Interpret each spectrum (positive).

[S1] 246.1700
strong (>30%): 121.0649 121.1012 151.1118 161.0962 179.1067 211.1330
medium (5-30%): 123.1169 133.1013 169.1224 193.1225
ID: Ion formula C12H24NO4+; adduct and structure open. tR 968 s.
Peak formulas, by exact mass: m/z 121.0649 C8H9O+ | m/z 123.1169 C9H15+ | m/z 133.1013 C10H13+ | m/z 151.1118 C10H15O+ (loss of C2H9NO3) | m/z 161.0962 C11H13O+ (loss of CH11NO3) | m/z 169.1224 C10H17O2+ (loss of C2H7NO2) | m/z 179.1067 C11H15O2+ (loss of CH9NO2) | m/z 193.1225 C12H17O2+ (loss of 2 H2O + NH3) | m/z 211.1330 C12H19O3+ (loss of H2O + NH3)

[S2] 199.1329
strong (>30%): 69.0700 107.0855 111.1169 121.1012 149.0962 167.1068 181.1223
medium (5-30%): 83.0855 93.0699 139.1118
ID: Ion formula C11H19O3+; adduct and structure open. tR 969 s.
Peak formulas, by exact mass: m/z 69.0700 C5H9+ | m/z 83.0855 C6H11+ | m/z 93.0699 C7H9+ | m/z 107.0855 C8H11+ (loss of C3H8O3) | m/z 111.1169 C8H15+ (loss of C3H4O3) | m/z 139.1118 C9H15O+ (loss of C2H4O2) | m/z 149.0962 C10H13O+ (loss of CH6O2) | m/z 167.1068 C10H15O2+ (loss of CH4O) | m/z 181.1223 C11H17O2+ (loss of H2O)

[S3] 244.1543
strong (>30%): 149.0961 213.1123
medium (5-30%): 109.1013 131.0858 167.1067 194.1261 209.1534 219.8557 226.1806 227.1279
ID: Ion C12H22NO4+, likely [M+NH4]+ of C12H18O4; structure open. tR 969 s.
Peak formulas, by exact mass: m/z 109.1013 C8H13+ | m/z 131.0858 C10H11+ | m/z 149.0961 C10H13O+ (loss of C2H9NO3) | m/z 167.1067 C10H15O2+ (loss of C2H7NO2) | m/z 213.1123 C11H17O4+ (loss of CH5N) | m/z 227.1279 C12H19O4+ (loss of NH3)

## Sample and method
Source given for the study: environmental samples
Method: laboratory 24
Extract: PPL solid-phase extraction
Material: algae extract
Study: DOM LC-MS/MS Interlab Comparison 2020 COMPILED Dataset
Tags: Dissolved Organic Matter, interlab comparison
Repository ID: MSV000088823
